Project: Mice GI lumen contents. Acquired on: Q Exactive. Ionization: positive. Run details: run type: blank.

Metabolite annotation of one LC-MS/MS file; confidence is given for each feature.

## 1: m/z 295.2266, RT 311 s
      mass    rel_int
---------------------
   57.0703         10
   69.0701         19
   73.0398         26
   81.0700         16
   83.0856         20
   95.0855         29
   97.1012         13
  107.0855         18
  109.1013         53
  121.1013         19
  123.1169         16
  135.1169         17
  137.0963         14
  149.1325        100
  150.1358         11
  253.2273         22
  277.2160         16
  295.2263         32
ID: Composition C18H31O3+; not identified further.
Annotated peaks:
57.0703: C4H9+
69.0701: C5H9+
81.0700: C6H9+
83.0856: C6H11+
95.0855: C7H11+
97.1012: C7H13+
107.0855: C8H11+
109.1013: C8H13+
135.1169: C10H15+
137.0963: C9H13O+
149.1325: C11H17+
277.2160: C18H29O2+
295.2263: C18H31O3+ (precursor)

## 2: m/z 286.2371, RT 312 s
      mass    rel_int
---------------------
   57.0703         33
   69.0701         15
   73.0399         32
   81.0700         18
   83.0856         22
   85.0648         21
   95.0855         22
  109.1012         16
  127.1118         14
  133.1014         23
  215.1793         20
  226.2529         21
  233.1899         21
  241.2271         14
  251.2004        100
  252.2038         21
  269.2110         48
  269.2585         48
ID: Composition C16H32NO3+; not identified further.
Annotated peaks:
57.0703: C4H9+
69.0701: C5H9+
81.0700: C6H9+
83.0856: C6H11+
85.0648: C5H9O+
95.0855: C7H11+
109.1012: C8H13+
127.1118: C8H15O+
133.1014: C10H13+
215.1793: C16H23+
233.1899: C16H25O+
251.2004: C16H27O2+
269.2110: C16H29O3+

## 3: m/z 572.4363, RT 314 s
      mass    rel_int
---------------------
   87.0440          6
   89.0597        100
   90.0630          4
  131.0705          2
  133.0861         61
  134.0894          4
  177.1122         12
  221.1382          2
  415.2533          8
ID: C28H62NO10+; most likely C28H58O10 as [M+NH4]+. No structure assigned.
Ranked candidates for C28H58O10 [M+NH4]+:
CCCCCCCCCCOCCOCCOCCOCCOCCOCCOCCOCCOCCO 13%
CCCCCCC(CCC)OCCOCCOCCOCCOCCOCCOCCOCCOCCO 5%
CCCCCCCCC(C)OCCOCCOCCOCCOCCOCCOCCOCCOCCO (in silico) 4%
not listed 78%
Annotated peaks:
87.0440: C4H7O2+
89.0597: C4H9O2+
133.0861: C6H13O3+
177.1122: C8H17O4+
415.2533: C18H39O10+

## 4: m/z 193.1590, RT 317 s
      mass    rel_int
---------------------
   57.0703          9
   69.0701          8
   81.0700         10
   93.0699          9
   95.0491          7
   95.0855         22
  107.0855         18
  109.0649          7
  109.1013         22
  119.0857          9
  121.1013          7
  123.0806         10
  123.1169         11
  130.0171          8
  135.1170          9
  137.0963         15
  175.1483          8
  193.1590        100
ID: C13H21O+; most likely C13H20O as [M+H]+. No structure assigned.
Ranked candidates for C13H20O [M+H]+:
beta-ionone, CC(=O)C=CC1=C(C)CCCC1(C)C 29%
2-methyl-3-(2,6,6-trimethylcyclohex-2-en-1-yl)prop-2-enal, CC(C=O)=CC1C(C)=CCCC1(C)C 4%
3a,6-dimethyl-6a-propan-2-yl-3,4-dihydro-1H-pentalen-2-one, CC1=CCC2(C)CC(=O)CC12C(C)C 4%
CC(C)=C1CCC2(C)CC(=O)CC12C 3%
not listed 60%
Annotated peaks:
57.0703: C4H9+
69.0701: C5H9+
81.0700: C6H9+
93.0699: C7H9+
95.0491: C6H7O+
95.0855: C7H11+
107.0855: C8H11+
109.0649: C7H9O+
109.1013: C8H13+
119.0857: C9H11+
123.0806: C8H11O+
135.1170: C10H15+
137.0963: C9H13O+
175.1483: C13H19+
193.1590: C13H21O+ (precursor)

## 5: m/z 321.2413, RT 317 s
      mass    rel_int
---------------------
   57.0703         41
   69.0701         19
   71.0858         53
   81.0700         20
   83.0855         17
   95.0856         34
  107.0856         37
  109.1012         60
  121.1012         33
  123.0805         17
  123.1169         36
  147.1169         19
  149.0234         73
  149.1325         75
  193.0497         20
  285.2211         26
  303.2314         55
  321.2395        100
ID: Unknown.

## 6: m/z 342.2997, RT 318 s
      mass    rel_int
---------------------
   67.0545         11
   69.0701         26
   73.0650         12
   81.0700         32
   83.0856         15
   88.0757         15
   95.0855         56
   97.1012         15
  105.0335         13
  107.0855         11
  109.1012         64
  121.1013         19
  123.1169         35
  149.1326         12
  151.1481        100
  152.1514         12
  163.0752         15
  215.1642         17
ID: C20H40NO3+; most likely C20H36O3 as [M+NH4]+. No structure assigned.
Annotated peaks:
67.0545: C5H7+
69.0701: C5H9+
73.0650: C4H9O+
81.0700: C6H9+
83.0856: C6H11+
95.0855: C7H11+
97.1012: C7H13+
105.0335: C7H5O+
107.0855: C8H11+
109.1012: C8H13+
149.1326: C11H17+
151.1481: C11H19+
215.1642: C12H23O3+

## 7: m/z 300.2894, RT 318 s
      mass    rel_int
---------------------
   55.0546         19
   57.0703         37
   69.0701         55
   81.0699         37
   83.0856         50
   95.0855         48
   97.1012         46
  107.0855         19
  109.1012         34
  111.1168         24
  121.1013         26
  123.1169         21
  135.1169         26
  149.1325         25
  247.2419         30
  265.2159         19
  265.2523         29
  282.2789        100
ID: Composition C18H38NO2+; not identified further.
Annotated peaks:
55.0546: C4H7+
57.0703: C4H9+
69.0701: C5H9+
81.0699: C6H9+
83.0856: C6H11+
95.0855: C7H11+
97.1012: C7H13+
107.0855: C8H11+
109.1012: C8H13+
111.1168: C8H15+
135.1169: C10H15+
149.1325: C11H17+
247.2419: C18H31+
265.2523: C18H33O+
282.2789: C18H36NO+

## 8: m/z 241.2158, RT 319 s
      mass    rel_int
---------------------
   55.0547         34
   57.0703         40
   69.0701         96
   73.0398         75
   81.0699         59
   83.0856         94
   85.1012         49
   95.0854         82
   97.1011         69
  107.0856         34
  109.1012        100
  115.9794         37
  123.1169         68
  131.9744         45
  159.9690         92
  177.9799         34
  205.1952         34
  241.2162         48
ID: Composition C15H29O2+; not identified further.
Annotated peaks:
55.0547: C4H7+
57.0703: C4H9+
69.0701: C5H9+
81.0699: C6H9+
83.0856: C6H11+
85.1012: C6H13+
95.0854: C7H11+
97.1011: C7H13+
107.0856: C8H11+
109.1012: C8H13+
205.1952: C15H25+
241.2162: C15H29O2+ (precursor)

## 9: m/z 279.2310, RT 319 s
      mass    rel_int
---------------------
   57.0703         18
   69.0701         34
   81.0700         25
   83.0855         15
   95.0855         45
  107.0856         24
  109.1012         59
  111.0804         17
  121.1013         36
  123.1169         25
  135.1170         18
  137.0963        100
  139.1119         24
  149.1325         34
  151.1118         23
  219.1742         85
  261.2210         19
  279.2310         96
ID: Composition C18H31O2+; not identified further.
Annotated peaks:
57.0703: C4H9+
69.0701: C5H9+
81.0700: C6H9+
83.0855: C6H11+
95.0855: C7H11+
107.0856: C8H11+
109.1012: C8H13+
111.0804: C7H11O+
135.1170: C10H15+
137.0963: C9H13O+
139.1119: C9H15O+
149.1325: C11H17+
151.1118: C10H15O+
219.1742: C15H23O+
261.2210: C18H29O+
279.2310: C18H31O2+ (precursor)

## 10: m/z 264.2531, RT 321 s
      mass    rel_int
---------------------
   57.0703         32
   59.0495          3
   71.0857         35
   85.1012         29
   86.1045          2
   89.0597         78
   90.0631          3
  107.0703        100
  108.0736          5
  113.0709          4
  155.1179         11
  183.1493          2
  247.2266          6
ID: C14H34NO3+; most likely C14H30O3 as [M+NH4]+. No structure assigned.
Ranked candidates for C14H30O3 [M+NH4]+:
2-(2-decoxyethoxy)ethanol, CCCCCCCCCCOCCOCCO 24%
2-[2-(8-methylnonoxy)ethoxy]ethanol, CC(C)CCCCCCCOCCOCCO 8%
2-[2-(7-methylnonoxy)ethoxy]ethanol, CCC(C)CCCCCCOCCOCCO 4%
not listed 64%
Annotated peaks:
57.0703: C4H9+
71.0857: C5H11+
85.1012: C6H13+
107.0703: C4H11O3+
247.2266: C14H31O3+

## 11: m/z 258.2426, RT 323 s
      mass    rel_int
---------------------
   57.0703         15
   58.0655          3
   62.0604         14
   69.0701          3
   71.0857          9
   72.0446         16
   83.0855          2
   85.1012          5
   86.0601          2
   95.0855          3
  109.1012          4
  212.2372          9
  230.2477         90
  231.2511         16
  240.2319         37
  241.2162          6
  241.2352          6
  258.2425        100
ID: C15H32NO2+; most likely C15H31NO2 as [M+H]+. No structure assigned.
Ranked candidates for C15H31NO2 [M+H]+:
CCCCCCCCCCCCN(C=O)CCO (in silico) 20%
not listed 80%
Annotated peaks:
57.0703: C4H9+
62.0604: C2H8NO+
71.0857: C5H11+
72.0446: C3H6NO+
85.1012: C6H13+
212.2372: C14H30N+
230.2477: C14H32NO+
240.2319: C15H30NO+
241.2162: C15H29O2+
258.2425: C15H32NO2+ (precursor)

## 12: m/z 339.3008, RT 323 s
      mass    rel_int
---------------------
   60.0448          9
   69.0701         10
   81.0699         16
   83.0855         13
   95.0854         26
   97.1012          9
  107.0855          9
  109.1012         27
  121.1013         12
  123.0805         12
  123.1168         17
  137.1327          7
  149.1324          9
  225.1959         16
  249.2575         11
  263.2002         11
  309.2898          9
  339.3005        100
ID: Tentative composition C20H39N2O2+.
Annotated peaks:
60.0448: C2H6NO+
69.0701: C5H9+
81.0699: C6H9+
83.0855: C6H11+
95.0854: C7H11+
97.1012: C7H13+
107.0855: C8H11+
109.1012: C8H13+
123.0805: C8H11O+
137.1327: C10H17+
149.1324: C11H17+
225.1959: C13H25N2O+
249.2575: C18H33+
309.2898: C19H37N2O+
339.3005: C20H39N2O2+ (precursor)

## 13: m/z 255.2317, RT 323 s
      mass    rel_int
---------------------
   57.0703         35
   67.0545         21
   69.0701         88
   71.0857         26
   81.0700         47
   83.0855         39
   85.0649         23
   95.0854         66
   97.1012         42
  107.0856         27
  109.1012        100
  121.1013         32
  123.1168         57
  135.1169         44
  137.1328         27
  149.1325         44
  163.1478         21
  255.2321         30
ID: Composition C16H31O2+; not identified further.
Annotated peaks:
57.0703: C4H9+
67.0545: C5H7+
69.0701: C5H9+
71.0857: C5H11+
81.0700: C6H9+
83.0855: C6H11+
85.0649: C5H9O+
95.0854: C7H11+
97.1012: C7H13+
107.0856: C8H11+
109.1012: C8H13+
135.1169: C10H15+
137.1328: C10H17+
255.2321: C16H31O2+ (precursor)

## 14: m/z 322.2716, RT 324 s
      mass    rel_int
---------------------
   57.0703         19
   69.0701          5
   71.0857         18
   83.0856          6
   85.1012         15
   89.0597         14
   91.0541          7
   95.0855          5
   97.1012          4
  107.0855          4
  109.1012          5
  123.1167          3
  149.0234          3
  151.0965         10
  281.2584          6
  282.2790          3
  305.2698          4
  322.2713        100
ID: Composition C18H37NNaO2+; not identified further. This ion alone may not settle the call.
Annotated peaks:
57.0703: C4H9+
69.0701: C5H9+
71.0857: C5H11+
83.0856: C6H11+
85.1012: C6H13+
91.0541: C7H7+
95.0855: C7H11+
97.1012: C7H13+
107.0855: C8H11+
109.1012: C8H13+
282.2790: C18H36NO+
322.2713: C18H37NNaO2+ (precursor)

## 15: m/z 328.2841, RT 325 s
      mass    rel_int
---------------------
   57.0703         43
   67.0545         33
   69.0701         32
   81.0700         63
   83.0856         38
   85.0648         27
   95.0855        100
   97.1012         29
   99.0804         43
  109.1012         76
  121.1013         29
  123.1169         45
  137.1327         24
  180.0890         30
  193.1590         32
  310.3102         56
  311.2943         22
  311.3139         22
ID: Composition C19H38NO3+; not identified further.
Annotated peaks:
57.0703: C4H9+
67.0545: C5H7+
69.0701: C5H9+
81.0700: C6H9+
83.0856: C6H11+
85.0648: C5H9O+
95.0855: C7H11+
97.1012: C7H13+
99.0804: C6H11O+
109.1012: C8H13+
137.1327: C10H17+

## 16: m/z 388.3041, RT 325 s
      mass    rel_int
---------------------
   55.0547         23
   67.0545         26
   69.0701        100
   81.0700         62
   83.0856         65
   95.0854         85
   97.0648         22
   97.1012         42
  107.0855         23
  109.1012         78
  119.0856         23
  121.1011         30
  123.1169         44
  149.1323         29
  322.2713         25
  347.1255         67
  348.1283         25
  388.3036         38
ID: C21H42NO5+; most likely C21H38O5 as [M+NH4]+. No structure assigned.
Annotated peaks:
55.0547: C4H7+
67.0545: C5H7+
69.0701: C5H9+
81.0700: C6H9+
83.0856: C6H11+
95.0854: C7H11+
97.0648: C6H9O+
97.1012: C7H13+
107.0855: C8H11+
109.1012: C8H13+
119.0856: C9H11+
149.1323: C11H17+
388.3036: C21H42NO5+ (precursor)

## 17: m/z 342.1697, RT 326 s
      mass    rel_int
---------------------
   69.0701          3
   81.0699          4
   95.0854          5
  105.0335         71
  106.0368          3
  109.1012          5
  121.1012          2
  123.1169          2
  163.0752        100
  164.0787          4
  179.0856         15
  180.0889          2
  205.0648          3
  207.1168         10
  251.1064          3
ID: Composition C20H24NO4+; not identified further.
Annotated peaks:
81.0699: C6H9+
95.0854: C7H11+
105.0335: C7H5O+
109.1012: C8H13+
163.0752: C10H11O2+
179.0856: C14H11+
207.1168: C16H15+

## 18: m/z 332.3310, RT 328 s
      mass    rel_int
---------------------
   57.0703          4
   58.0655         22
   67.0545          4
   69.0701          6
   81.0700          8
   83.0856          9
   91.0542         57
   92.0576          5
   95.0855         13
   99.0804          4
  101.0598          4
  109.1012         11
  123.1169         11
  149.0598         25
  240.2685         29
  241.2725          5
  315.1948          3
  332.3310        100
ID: Benzyl-dimethyl-tetradecylammonium, CCCCCCCCCCCCCC[N+](C)(C)Cc1ccccc1 or a close isomer (C23H42N, [M]+). Class: Benzene and substituted derivatives.
Ranked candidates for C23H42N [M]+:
Benzyl-dimethyl-tetradecylammonium, CCCCCCCCCCCCCC[N+](C)(C)Cc1ccccc1 91%
not listed 9%
Annotated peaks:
57.0703: C4H9+
58.0655: C3H8N+
67.0545: C5H7+
69.0701: C5H9+
81.0700: C6H9+
83.0856: C6H11+
91.0542: C7H7+
95.0855: C7H11+
109.1012: C8H13+
240.2685: C16H34N+
332.3310: C23H42N+ (precursor)

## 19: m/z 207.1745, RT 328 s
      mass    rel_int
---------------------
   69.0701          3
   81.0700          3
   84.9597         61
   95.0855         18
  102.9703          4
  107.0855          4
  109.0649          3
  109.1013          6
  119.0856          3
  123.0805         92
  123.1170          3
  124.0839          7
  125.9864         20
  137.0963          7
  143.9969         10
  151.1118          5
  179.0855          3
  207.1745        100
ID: Composition C14H23O+; not identified further.
Annotated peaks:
95.0855: C7H11+
107.0855: C8H11+
109.1013: C8H13+
123.0805: C8H11O+
137.0963: C9H13O+
151.1118: C10H15O+
207.1745: C14H23O+ (precursor)

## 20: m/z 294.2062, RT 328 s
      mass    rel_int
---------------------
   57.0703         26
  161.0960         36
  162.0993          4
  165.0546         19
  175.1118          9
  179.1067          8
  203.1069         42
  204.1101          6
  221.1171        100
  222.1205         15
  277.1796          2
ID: Composition C17H28NO3+; not identified further. Class: Benzene and substituted derivatives.
Annotated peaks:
57.0703: C4H9+
161.0960: C11H13O+
165.0546: C9H9O3+
175.1118: C12H15O+
179.1067: C11H15O2+
221.1171: C13H17O3+

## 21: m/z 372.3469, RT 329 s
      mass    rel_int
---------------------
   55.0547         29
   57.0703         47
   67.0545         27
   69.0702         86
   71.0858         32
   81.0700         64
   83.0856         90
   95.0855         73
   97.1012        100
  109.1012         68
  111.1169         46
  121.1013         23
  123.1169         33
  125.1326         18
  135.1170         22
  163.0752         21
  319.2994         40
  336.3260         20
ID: Composition C22H46NO3+; not identified further.
Annotated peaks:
55.0547: C4H7+
57.0703: C4H9+
67.0545: C5H7+
69.0702: C5H9+
71.0858: C5H11+
81.0700: C6H9+
83.0856: C6H11+
95.0855: C7H11+
97.1012: C7H13+
109.1012: C8H13+
111.1169: C8H15+
125.1326: C9H17+
135.1170: C10H15+
319.2994: C22H39O+
336.3260: C22H42NO+

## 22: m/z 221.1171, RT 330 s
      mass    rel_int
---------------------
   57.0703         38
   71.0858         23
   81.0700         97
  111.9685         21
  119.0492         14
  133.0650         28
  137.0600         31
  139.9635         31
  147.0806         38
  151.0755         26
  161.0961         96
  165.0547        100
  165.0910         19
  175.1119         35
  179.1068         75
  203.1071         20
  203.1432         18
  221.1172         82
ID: Composition C13H17O3+; not identified further.
Annotated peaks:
57.0703: C4H9+
71.0858: C5H11+
81.0700: C6H9+
119.0492: C8H7O+
133.0650: C9H9O+
137.0600: C8H9O2+
147.0806: C10H11O+
151.0755: C9H11O2+
161.0961: C11H13O+
165.0547: C9H9O3+
165.0910: C10H13O2+
175.1119: C12H15O+
179.1068: C11H15O2+
203.1071: C13H15O2+
221.1172: C13H17O3+ (precursor)

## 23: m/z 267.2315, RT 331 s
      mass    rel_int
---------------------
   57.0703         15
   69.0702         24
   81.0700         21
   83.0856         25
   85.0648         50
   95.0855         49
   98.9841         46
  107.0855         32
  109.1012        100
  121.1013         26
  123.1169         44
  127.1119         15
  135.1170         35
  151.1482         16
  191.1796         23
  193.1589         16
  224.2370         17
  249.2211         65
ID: Composition C17H31O2+; not identified further.
Annotated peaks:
57.0703: C4H9+
69.0702: C5H9+
81.0700: C6H9+
83.0856: C6H11+
85.0648: C5H9O+
95.0855: C7H11+
107.0855: C8H11+
109.1012: C8H13+
127.1119: C8H15O+
135.1170: C10H15+
151.1482: C11H19+
191.1796: C14H23+
193.1589: C13H21O+
249.2211: C17H29O+

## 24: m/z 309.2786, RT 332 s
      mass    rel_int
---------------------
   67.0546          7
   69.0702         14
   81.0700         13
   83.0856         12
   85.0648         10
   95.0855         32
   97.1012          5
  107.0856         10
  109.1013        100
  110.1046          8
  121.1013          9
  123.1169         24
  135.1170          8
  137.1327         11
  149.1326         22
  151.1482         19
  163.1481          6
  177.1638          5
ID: Composition C20H37O2+; not identified further.
Annotated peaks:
67.0546: C5H7+
69.0702: C5H9+
81.0700: C6H9+
83.0856: C6H11+
85.0648: C5H9O+
95.0855: C7H11+
97.1012: C7H13+
107.0856: C8H11+
109.1013: C8H13+
135.1170: C10H15+
137.1327: C10H17+
149.1326: C11H17+
151.1482: C11H19+
163.1481: C12H19+
177.1638: C13H21+

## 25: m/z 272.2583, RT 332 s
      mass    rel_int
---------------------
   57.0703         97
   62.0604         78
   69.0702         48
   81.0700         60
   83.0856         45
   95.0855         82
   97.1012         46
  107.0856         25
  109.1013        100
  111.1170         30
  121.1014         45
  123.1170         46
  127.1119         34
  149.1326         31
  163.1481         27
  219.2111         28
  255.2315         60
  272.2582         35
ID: Level 3: NAE 14:0 | C16H33NO2 | [M+H]+.
Annotated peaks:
57.0703: C4H9+
62.0604: C2H8NO+
69.0702: C5H9+
81.0700: C6H9+
83.0856: C6H11+
95.0855: C7H11+
97.1012: C7H13+
107.0856: C8H11+
109.1013: C8H13+
111.1170: C8H15+
127.1119: C8H15O+
149.1326: C11H17+
219.2111: C16H27+
255.2315: C16H31O2+
272.2582: C16H34NO2+ (precursor)

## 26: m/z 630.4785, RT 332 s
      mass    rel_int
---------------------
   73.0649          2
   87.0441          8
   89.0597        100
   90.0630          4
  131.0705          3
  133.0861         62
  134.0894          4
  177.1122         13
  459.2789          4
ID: C31H68NO11+; most likely C31H64O11 as [M+NH4]+. No structure assigned. Class: Organooxygen compounds.
Ranked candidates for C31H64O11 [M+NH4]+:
CCCCCCCCCCCOCCOCCOCCOCCOCCOCCOCCOCCOCCOCCO 25%
CCCCCC(CCCCC)OCCOCCOCCOCCOCCOCCOCCOCCOCCOCCO 10%
CCCCCCCCCC(C)OCCOCCOCCOCCOCCOCCOCCOCCOCCOCCO (in silico) 3%
not listed 62%
Annotated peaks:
87.0441: C4H7O2+
89.0597: C4H9O2+
133.0861: C6H13O3+
177.1122: C8H17O4+

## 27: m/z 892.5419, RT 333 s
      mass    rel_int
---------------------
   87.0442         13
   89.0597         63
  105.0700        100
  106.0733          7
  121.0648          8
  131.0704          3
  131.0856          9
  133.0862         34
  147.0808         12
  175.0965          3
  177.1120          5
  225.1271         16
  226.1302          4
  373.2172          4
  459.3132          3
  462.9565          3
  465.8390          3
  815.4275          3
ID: C48H78NO14+; most likely C48H74O14 as [M+NH4]+. No structure assigned.
Ranked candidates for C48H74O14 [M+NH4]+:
CC(c1ccccc1)c1ccc(OCCOCCOCCOCCOCCOCCOCCOCCOCCOCCOCCOCCOCCO)c(C(C)c2ccccc2)c1 30%
not listed 70%
Annotated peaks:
87.0442: C4H7O2+
105.0700: C8H9+
121.0648: C8H9O+
131.0856: C10H11+
147.0808: C10H11O+
225.1271: C16H17O+

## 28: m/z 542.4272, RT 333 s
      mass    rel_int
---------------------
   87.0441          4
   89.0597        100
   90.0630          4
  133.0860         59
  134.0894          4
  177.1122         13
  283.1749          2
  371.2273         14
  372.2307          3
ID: C27H60NO9+; most likely C27H56O9 as [M+NH4]+. No structure assigned. Class: Organooxygen compounds.
Ranked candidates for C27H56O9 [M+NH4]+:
CCCCCCCCCCCOCCOCCOCCOCCOCCOCCOCCOCCO 18%
CCCCCCCCCC(C)OCCOCCOCCOCCOCCOCCOCCOCCO (in silico) 10%
CCCCCCCCC(CC)OCCOCCOCCOCCOCCOCCOCCOCCO (in silico) 4%
not listed 68%
Annotated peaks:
87.0441: C4H7O2+
89.0597: C4H9O2+
133.0860: C6H13O3+
177.1122: C8H17O4+
371.2273: C16H35O9+

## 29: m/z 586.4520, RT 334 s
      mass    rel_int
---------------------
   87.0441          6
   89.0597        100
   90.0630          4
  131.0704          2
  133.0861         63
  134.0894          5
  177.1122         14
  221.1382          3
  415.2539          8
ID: C29H64NO10+; most likely C29H60O10 as [M+NH4]+. No structure assigned.
Ranked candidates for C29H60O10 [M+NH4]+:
CCCCCCCCCCCOCCOCCOCCOCCOCCOCCOCCOCCOCCO 17%
CCCCCCCCCC(C)OCCOCCOCCOCCOCCOCCOCCOCCOCCO (in silico) 5%
not listed 78%
Annotated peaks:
87.0441: C4H7O2+
89.0597: C4H9O2+
133.0861: C6H13O3+
177.1122: C8H17O4+
415.2539: C18H39O10+
